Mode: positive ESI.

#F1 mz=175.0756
peaks = {91.054: (56, "C7H7+"), 105.070: (4, "C8H9+"), 107.049: (10, "C7H7O+"), 115.054: (13, "C9H7+"), 117.070: (17, "C9H9+"), 119.086: (12, "C9H11+"), 129.070: (3, "C10H9+"), 132.057: (21, "C9H8O+•"), 133.065: (3, "C9H9O+"), 135.080: 4, 147.080: (100, "C10H11O+"), 160.052: (15, "C10H8O2+•"), 175.075: 65}
Interpretation: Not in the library, but it fragments like 4-Phenyl-3-buten-2-one (CC(=O)C=Cc1ccccc1) offset by +27.9949 = +CO. (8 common, 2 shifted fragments) So [M+H]+ of C11H10O2. The formula is firmer than the structure. RT = 179 s

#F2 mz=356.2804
peaks = {79.055: (7, "C6H7+"), 81.070: (10, "C6H9+"), 93.070: (8, "C7H9+"), 95.086: (7, "C7H11+"), 107.086: (8, "C8H11+"), 109.101: (5, "C8H13+"), 121.101: (9, "C9H13+"), 135.117: (5, "C10H15+"), 266.248: 7, 278.248: 25, 296.258: 11, 320.259: (30, "C20H34NO2+"), 338.269: (100, "C20H36NO3+"), 356.281: (12, "C20H38NO4+ (precursor)")}
Interpretation: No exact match. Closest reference: rosiptor, C=C1CCC2C(CN)C(C3(C)CCC(O)CC3CO)CCC12C ([M+H]+ 322.2741), shifted by +34.0055 (+H2O2). 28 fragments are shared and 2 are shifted. Formula C20H37NO4, [M+H]+. The formula is firmer than the structure. RT = 200 s

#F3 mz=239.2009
peaks = {81.070: (40, "C6H9+"), 85.065: (41, "C5H9O+"), 95.086: (100, "C7H11+"), 101.060: (64, "C5H9O2+"), 107.086: (30, "C8H11+"), 109.101: (37, "C8H13+"), 111.117: (24, "C8H15+"), 113.096: (27, "C7H13O+"), 115.075: (24, "C6H11O2+"), 121.101: (35, "C9H13+"), 163.148: (24, "C12H19+"), 177.164: (23, "C13H21+"), 203.180: (39, "C15H23+"), 239.201: (50, "C15H27O2+ (precursor)")}
Interpretation: The ion is C15H27O2+. Estimated probability 0.99. RT = 224 s

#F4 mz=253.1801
peaks = {105.070: (12, "C8H9+"), 119.086: (16, "C9H11+"), 121.101: (10, "C9H13+"), 127.112: (9, "C8H15O+"), 133.101: (12, "C10H13+"), 157.101: (14, "C12H13+"), 159.117: (41, "C12H15+"), 161.096: 11, 173.133: (16, "C13H17+"), 175.113: (11, "C12H15O+"), 175.148: (100, "C13H19+"), 199.148: (15, "C15H19+"), 217.159: (98, "C15H21O+"), 235.169: (85, "C15H23O2+")}
Interpretation: Ion C15H25O3+, likely [M+H]+ of C15H24O3; structure open. Estimated probability 0.97. RT = 200 s

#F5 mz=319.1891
peaks = {81.070: (7, "C6H9+"), 95.086: (8, "C7H11+"), 105.070: (8, "C8H9+"), 107.086: (8, "C8H11+"), 109.101: (6, "C8H13+"), 119.086: (6, "C9H11+"), 133.101: (6, "C10H13+"), 135.117: (6, "C10H15+"), 145.101: (11, "C11H13+"), 159.117: (9, "C12H15+"), 161.133: (6, "C12H17+"), 259.167: (46, "C15H24NaO2+"), 301.217: 9, 319.189: (100, "C17H28NaO4+ (precursor)")}
Interpretation: Ion C17H28NaO4+, likely [M+Na]+ of C17H28O4; structure open. Likely class: Prenol lipids. Estimated probability 0.93. RT = 226 s

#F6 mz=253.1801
peaks = {119.086: (15, "C9H11+"), 127.112: (10, "C8H15O+"), 133.101: (12, "C10H13+"), 157.101: (15, "C12H13+"), 159.117: (39, "C12H15+"), 161.096: 11, 173.133: (20, "C13H17+"), 175.113: (11, "C12H15O+"), 175.148: (98, "C13H19+"), 193.159: (10, "C13H21O+"), 199.148: (14, "C15H19+"), 217.159: (100, "C15H21O+"), 235.169: (90, "C15H23O2+"), 253.179: (9, "C15H25O3+ (precursor)")}
Interpretation: Ion C15H25O3+, likely [M+H]+ of C15H24O3; structure open. Estimated probability 0.79. RT = 232 s

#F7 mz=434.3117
peaks = {81.070: (18, "C6H9+"), 93.070: (13, "C7H9+"), 95.086: (17, "C7H11+"), 121.101: (9, "C9H13+"), 135.117: (9, "C10H15+"), 278.248: 16, 302.248: (14, "C20H32NO+"), 320.259: (80, "C20H34NO2+"), 338.269: (100, "C20H36NO3+"), 356.280: (69, "C20H38NO4+"), 362.269: (17, "C22H36NO3+"), 374.289: (12, "C20H40NO5+"), 380.280: (38, "C22H38NO4+"), 398.290: (42, "C22H40NO5+")}
Interpretation: Ion C22H44NO7+, likely [M+H]+ of C22H43NO7; structure open. Estimated probability 0.99. RT = 182 s

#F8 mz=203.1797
peaks = {81.070: (24, "C6H9+"), 93.070: (7, "C7H9+"), 95.086: (32, "C7H11+"), 105.070: (59, "C8H9+"), 107.086: (18, "C8H11+"), 109.101: (21, "C8H13+"), 119.086: (65, "C9H11+"), 121.101: (10, "C9H13+"), 123.117: (7, "C9H15+"), 133.101: (27, "C10H13+"), 147.117: (57, "C11H15+"), 161.133: (16, "C12H17+"), 175.148: (9, "C13H19+"), 203.180: (100, "C15H23+ (precursor)")}
Interpretation: The ion is C15H23+. Estimated probability 1.00. RT = 209 s

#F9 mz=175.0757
peaks = {91.054: (63, "C7H7+"), 105.070: (20, "C8H9+"), 115.055: (10, "C9H7+"), 117.070: (22, "C9H9+"), 119.049: (13, "C8H7O+"), 119.086: (27, "C9H11+"), 121.065: (13, "C8H9O+"), 131.086: (19, "C10H11+"), 132.057: (15, "C9H8O+•"), 133.065: (45, "C9H9O+"), 133.101: 19, 147.081: (100, "C10H11O+"), 157.101: 57, 175.076: (52, "C11H11O2+ (precursor)")}
Interpretation: The ion is C11H11O2+. Estimated probability 1.00. RT = 191 s

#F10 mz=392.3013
peaks = {81.070: (19, "C6H9+"), 95.086: (23, "C7H11+"), 102.055: (35, "C4H8NO2+"), 109.101: (14, "C8H13+"), 149.024: 14, 260.238: (21, "C18H30N+"), 278.248: (51, "C18H32NO+"), 296.258: (39, "C18H34NO2+"), 314.270: (15, "C18H36NO3+"), 320.259: (15, "C20H34NO2+"), 338.269: (100, "C20H36NO3+"), 356.280: (76, "C20H38NO4+"), 374.290: (73, "C20H40NO5+"), 392.300: (84, "C20H42NO6+ (precursor)")}
Interpretation: Ion C20H42NO6+, likely [M+H]+ of C20H41NO6; structure open. Estimated probability 0.98. RT = 172 s

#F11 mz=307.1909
peaks = {81.070: (65, "C6H9+"), 93.070: (32, "C7H9+"), 95.086: (47, "C7H11+"), 105.070: (80, "C8H9+"), 107.086: (37, "C8H11+"), 109.101: (68, "C8H13+"), 119.086: (100, "C9H11+"), 121.101: (68, "C9H13+"), 133.101: (50, "C10H13+"), 135.117: (29, "C10H15+"), 147.117: (92, "C11H15+"), 149.133: (25, "C11H17+"), 161.133: (22, "C12H17+"), 203.180: (88, "C15H23+")}
Interpretation: The ion is C18H27O4+. Estimated probability 0.99. RT = 223 s

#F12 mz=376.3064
peaks = {79.054: (6, "C6H7+"), 81.070: (12, "C6H9+"), 93.070: (9, "C7H9+"), 95.086: (16, "C7H11+"), 109.101: (7, "C8H13+"), 121.101: (8, "C9H13+"), 133.101: (8, "C10H13+"), 262.253: (9, "C18H32N+"), 280.264: (37, "C18H34NO+"), 298.275: (10, "C18H36NO2+"), 304.265: (9, "C20H34NO+"), 322.274: (94, "C20H36NO2+"), 340.285: (100, "C20H38NO3+"), 358.296: (29, "C20H40NO4+")}
Interpretation: The ion is C20H42NO5+. Estimated probability 1.00. RT = 224 s

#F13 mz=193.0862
peaks = {91.054: (5, "C7H7+"), 147.080: (24, "C10H11O+"), 175.075: (100, "C11H11O2+"), 193.086: (35, "C11H13O3+ (precursor)")}
Interpretation: Ion C11H13O3+, likely [M+H]+ of C11H12O3; structure open. Estimated probability 0.99. RT = 183 s.
Candidates for C11H12O3 [M+H]+, with the chance of each: 0.13 5-Methylmellein, Cc1ccc(O)c2c1CC(C)OC2=O; 0.13 8-methoxy-3-methyl-3,4-dihydro-1H-2-benzopyran-1-one, COc1cccc2c1C(=O)OC(C)C2; 0.05 8-hydroxy-3,7-dimethyl-3,4-dihydroisochromen-1-one, Cc1ccc2c(c1O)C(=O)OC(C)C2; 0.05 8-hydroxy-3,6-dimethyl-3,4-dihydroisochromen-1-one, Cc1cc(O)c2c(c1)CC(C)OC2=O; 0.64 not listed

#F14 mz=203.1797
peaks = {81.070: (26, "C6H9+"), 93.070: (16, "C7H9+"), 95.086: (35, "C7H11+"), 105.070: (29, "C8H9+"), 107.086: (18, "C8H11+"), 109.101: (30, "C8H13+"), 119.086: (33, "C9H11+"), 121.101: (15, "C9H13+"), 123.117: (8, "C9H15+"), 133.101: (29, "C10H13+"), 147.117: (50, "C11H15+"), 161.133: (18, "C12H17+"), 175.148: (10, "C13H19+"), 203.180: (100, "C15H23+ (precursor)")}
Interpretation: The ion is C15H23+. Estimated probability 1.00. RT = 233 s

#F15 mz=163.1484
peaks = {79.054: (14, "C6H7+"), 81.070: (49, "C6H9+"), 83.086: (9, "C6H11+"), 91.054: 3, 93.070: (30, "C7H9+"), 95.086: (30, "C7H11+"), 107.086: (80, "C8H11+"), 121.101: (28, "C9H13+"), 135.117: (12, "C10H15+"), 163.148: (100, "C12H19+ (precursor)")}
Interpretation: The ion is C12H19+. Estimated probability 1.00. RT = 224 s

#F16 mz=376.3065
peaks = {79.054: 4, 81.070: (10, "C6H9+"), 93.070: (6, "C7H9+"), 95.086: (10, "C7H11+"), 107.086: (5, "C8H11+"), 109.101: (6, "C8H13+"), 121.101: (7, "C9H13+"), 135.117: (5, "C10H15+"), 262.253: (18, "C18H32N+"), 280.264: (17, "C18H34NO+"), 304.264: (13, "C20H34NO+"), 322.274: (100, "C20H36NO2+"), 340.285: (69, "C20H38NO3+"), 358.295: (13, "C20H40NO4+")}
Interpretation: The ion is C20H42NO5+. Estimated probability 1.00. RT = 195 s

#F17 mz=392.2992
peaks = {81.070: (13, "C6H9+"), 95.086: (15, "C7H11+"), 102.055: (22, "C4H8NO2+"), 109.101: (8, "C8H13+"), 121.101: (8, "C9H13+"), 133.101: (8, "C10H13+"), 260.237: (33, "C18H30N+"), 278.248: (42, "C18H32NO+"), 296.258: (21, "C18H34NO2+"), 320.258: (21, "C20H34NO2+"), 338.269: (100, "C20H36NO3+"), 356.280: (67, "C20H38NO4+"), 374.291: (34, "C20H40NO5+"), 392.301: (24, "C20H42NO6+ (precursor)")}
Interpretation: Ion C20H42NO6+, likely [M+H]+ of C20H41NO6; structure open. Estimated probability 0.99. RT = 174 s

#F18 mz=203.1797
peaks = {81.070: (26, "C6H9+"), 93.070: (40, "C7H9+"), 95.086: (43, "C7H11+"), 105.070: (40, "C8H9+"), 107.086: (17, "C8H11+"), 109.101: (44, "C8H13+"), 119.086: (52, "C9H11+"), 121.101: (18, "C9H13+"), 123.117: (14, "C9H15+"), 133.101: (49, "C10H13+"), 147.117: (64, "C11H15+"), 161.133: (28, "C12H17+"), 175.148: (8, "C13H19+"), 203.180: (100, "C15H23+ (precursor)")}
Interpretation: The ion is C15H23+. Estimated probability 1.00. RT = 215 s

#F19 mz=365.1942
peaks = {81.070: (5, "C6H9+"), 113.060: (4, "C6H9O2+"), 127.000: (44, "C3H4NaO4+"), 243.172: (11, "C15H24NaO+"), 261.183: (57, "C15H26NaO2+"), 279.194: (8, "C15H28NaO3+"), 303.194: (5, "C17H28NaO3+"), 321.204: (13, "C17H30NaO4+"), 347.183: (62, "C18H28NaO5+"), 365.194: (100, "C18H30NaO6+ (precursor)")}
Interpretation: Ion C18H30NaO6+, likely [M+Na]+ of C18H30O6; structure open. Estimated probability 0.97. RT = 218 s

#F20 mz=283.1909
peaks = {81.070: (35, "C6H9+"), 95.086: (39, "C7H11+"), 99.044: (91, "C5H7O2+"), 109.101: (33, "C8H13+"), 121.101: (23, "C9H13+"), 127.039: (31, "C6H7O3+"), 131.085: (21, "C10H11+"), 135.117: (26, "C10H15+"), 145.050: (92, "C6H9O4+"), 201.164: (56, "C15H21+"), 219.175: (25, "C15H23O+"), 229.160: (21, "C16H21O+"), 247.170: (39, "C16H23O2+"), 283.189: (100, "C16H27O4+ (precursor)")}
Interpretation: The ion is C16H27O4+. Estimated probability 1.00. RT = 216 s

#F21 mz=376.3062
peaks = {81.070: (9, "C6H9+"), 93.070: (8, "C7H9+"), 95.086: (11, "C7H11+"), 107.086: (6, "C8H11+"), 109.101: (8, "C8H13+"), 121.101: (9, "C9H13+"), 133.102: (4, "C10H13+"), 135.117: (4, "C10H15+"), 262.253: (13, "C18H32N+"), 280.263: (16, "C18H34NO+"), 304.264: (12, "C20H34NO+"), 322.274: (100, "C20H36NO2+"), 340.285: (86, "C20H38NO3+"), 358.296: (9, "C20H40NO4+")}
Interpretation: The ion is C20H42NO5+. Estimated probability 1.00. RT = 206 s

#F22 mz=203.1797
peaks = {81.070: (23, "C6H9+"), 93.070: (9, "C7H9+"), 95.086: (31, "C7H11+"), 105.070: (26, "C8H9+"), 107.086: (23, "C8H11+"), 109.101: (25, "C8H13+"), 119.086: (26, "C9H11+"), 121.101: (12, "C9H13+"), 123.117: (5, "C9H15+"), 133.101: (24, "C10H13+"), 147.117: (48, "C11H15+"), 161.133: (15, "C12H17+"), 175.148: (9, "C13H19+"), 203.180: (100, "C15H23+ (precursor)")}
Interpretation: The ion is C15H23+. Estimated probability 1.00. RT = 239 s

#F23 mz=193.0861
peaks = {91.054: (5, "C7H7+"), 147.080: (24, "C10H11O+"), 175.075: (100, "C11H11O2+"), 193.086: (34, "C11H13O3+ (precursor)")}
Interpretation: The ion is C11H13O3+. Estimated probability 1.00. RT = 177 s

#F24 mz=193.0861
peaks = {91.054: (6, "C7H7+"), 147.080: (22, "C10H11O+"), 175.075: (100, "C11H11O2+"), 193.086: (31, "C11H13O3+ (precursor)")}
Interpretation: Ion C11H13O3+, likely [M+H]+ of C11H12O3; structure open. Estimated probability 0.99. RT = 235 s.
Candidates for C11H12O3 [M+H]+, with the chance of each: 0.13 5-Methylmellein, Cc1ccc(O)c2c1CC(C)OC2=O; 0.13 8-methoxy-3-methyl-3,4-dihydro-1H-2-benzopyran-1-one, COc1cccc2c1C(=O)OC(C)C2; 0.05 8-hydroxy-3,7-dimethyl-3,4-dihydroisochromen-1-one, Cc1ccc2c(c1O)C(=O)OC(C)C2; 0.05 8-hydroxy-3,6-dimethyl-3,4-dihydroisochromen-1-one, Cc1cc(O)c2c(c1)CC(C)OC2=O; 0.64 not listed

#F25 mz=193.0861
peaks = {91.054: (5, "C7H7+"), 147.080: (24, "C10H11O+"), 175.075: (100, "C11H11O2+"), 193.086: (33, "C11H13O3+ (precursor)")}
Interpretation: The ion is C11H13O3+. Estimated probability 1.00. RT = 201 s

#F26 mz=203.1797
peaks = {81.070: (17, "C6H9+"), 91.054: (5, "C7H7+"), 93.070: (6, "C7H9+"), 95.086: (15, "C7H11+"), 105.070: (84, "C8H9+"), 107.086: (9, "C8H11+"), 109.101: (16, "C8H13+"), 119.086: (100, "C9H11+"), 121.101: (8, "C9H13+"), 123.117: (6, "C9H15+"), 133.101: (27, "C10H13+"), 147.117: (50, "C11H15+"), 161.133: (13, "C12H17+"), 203.180: (60, "C15H23+ (precursor)")}
Interpretation: The ion is C15H23+. Estimated probability 1.00. RT = 203 s

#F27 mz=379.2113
peaks = {81.070: (14, "C6H9+"), 83.049: (15, "C5H7O+"), 93.070: (12, "C7H9+"), 105.070: (12, "C8H9+"), 109.101: (14, "C8H13+"), 119.085: (11, "C9H11+"), 121.101: (33, "C9H13+"), 139.039: (45, "C7H7O3+"), 161.132: (15, "C12H17+"), 169.049: (46, "C8H9O4+"), 171.065: (44, "C8H11O4+"), 191.143: (26, "C13H19O+"), 223.097: (100, "C12H15O4+"), 361.199: 13}
Interpretation: Ion formula probably C21H31O6+. This ion alone may not settle the call. Estimated probability 0.50. RT = 188 s

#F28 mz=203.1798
peaks = {81.070: (20, "C6H9+"), 91.054: (12, "C7H7+"), 93.070: (26, "C7H9+"), 95.086: (50, "C7H11+"), 105.070: (31, "C8H9+"), 107.086: (16, "C8H11+"), 109.101: (37, "C8H13+"), 119.086: (39, "C9H11+"), 121.101: (13, "C9H13+"), 123.117: (13, "C9H15+"), 133.101: (49, "C10H13+"), 147.117: (48, "C11H15+"), 161.133: (26, "C12H17+"), 203.180: (100, "C15H23+ (precursor)")}
Interpretation: The ion is C15H23+. Estimated probability 1.00. RT = 227 s

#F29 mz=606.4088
peaks = {87.044: (15, "C4H7O2+"), 89.060: (100, "C4H9O2+"), 101.060: (5, "C5H9O2+"), 103.075: (8, "C5H11O2+"), 131.070: 4, 133.086: (66, "C6H13O3+"), 147.102: (10, "C7H15O3+"), 177.112: (16, "C8H17O4+"), 191.128: (6, "C9H19O4+")}
Interpretation: Ion C27H60NO13+, likely [M+NH4]+ of C27H56O13; structure open. Likely class: Organooxygen compounds. Estimated probability 0.99. RT = 174 s

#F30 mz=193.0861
peaks = {91.054: (5, "C7H7+"), 147.081: (25, "C10H11O+"), 175.076: (100, "C11H11O2+"), 193.086: (33, "C11H13O3+ (precursor)")}
Interpretation: Ion C11H13O3+, likely [M+H]+ of C11H12O3; structure open. Estimated probability 0.98. RT = 217 s.
Candidates for C11H12O3 [M+H]+, with the chance of each: 0.13 5-Methylmellein, Cc1ccc(O)c2c1CC(C)OC2=O; 0.13 8-methoxy-3-methyl-3,4-dihydro-1H-2-benzopyran-1-one, COc1cccc2c1C(=O)OC(C)C2; 0.05 8-hydroxy-3,7-dimethyl-3,4-dihydroisochromen-1-one, Cc1ccc2c(c1O)C(=O)OC(C)C2; 0.05 8-hydroxy-3,6-dimethyl-3,4-dihydroisochromen-1-one, Cc1cc(O)c2c(c1)CC(C)OC2=O; 0.64 not listed

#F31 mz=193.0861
peaks = {91.054: (5, "C7H7+"), 147.080: (23, "C10H11O+"), 175.075: (100, "C11H11O2+"), 193.086: (34, "C11H13O3+ (precursor)")}
Interpretation: Ion C11H13O3+, likely [M+H]+ of C11H12O3; structure open. Estimated probability 0.99. RT = 189 s.
Candidates for C11H12O3 [M+H]+, with the chance of each: 0.13 5-Methylmellein, Cc1ccc(O)c2c1CC(C)OC2=O; 0.13 8-methoxy-3-methyl-3,4-dihydro-1H-2-benzopyran-1-one, COc1cccc2c1C(=O)OC(C)C2; 0.05 8-hydroxy-3,7-dimethyl-3,4-dihydroisochromen-1-one, Cc1ccc2c(c1O)C(=O)OC(C)C2; 0.05 8-hydroxy-3,6-dimethyl-3,4-dihydroisochromen-1-one, Cc1cc(O)c2c(c1)CC(C)OC2=O; 0.64 not listed

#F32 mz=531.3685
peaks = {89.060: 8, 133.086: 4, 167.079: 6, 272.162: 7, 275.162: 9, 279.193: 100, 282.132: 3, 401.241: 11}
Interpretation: No annotation. RT = 228 s

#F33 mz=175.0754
peaks = {91.054: (58, "C7H7+"), 107.049: (9, "C7H7O+"), 115.054: (13, "C9H7+"), 117.070: (17, "C9H9+"), 119.086: (10, "C9H11+"), 129.070: (4, "C10H9+"), 132.057: (22, "C9H8O+•"), 133.065: (3, "C9H9O+"), 135.081: 4, 145.065: (4, "C10H9O+"), 147.081: (100, "C10H11O+"), 160.052: (15, "C10H8O2+•"), 175.076: 62}
Interpretation: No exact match. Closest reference: 4-Phenyl-3-buten-2-one, CC(=O)C=Cc1ccccc1 ([M+H]+ 147.0804), shifted by +27.9949 (+CO). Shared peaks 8, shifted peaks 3. Ion C11H11O2+, neutral C11H10O2. Treat the relationship as a lead only. RT = 173 s

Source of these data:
Source: Eutypa lata
Acquired on: Q Exactive
Preparation in this study: Fungal culture extracts analysed by LC-MS on a Q Exactive.
This injection: extract: culture extract
Study: Fungal siderophores with iron-addition
Tags: wine, fungus, siderophore, iron
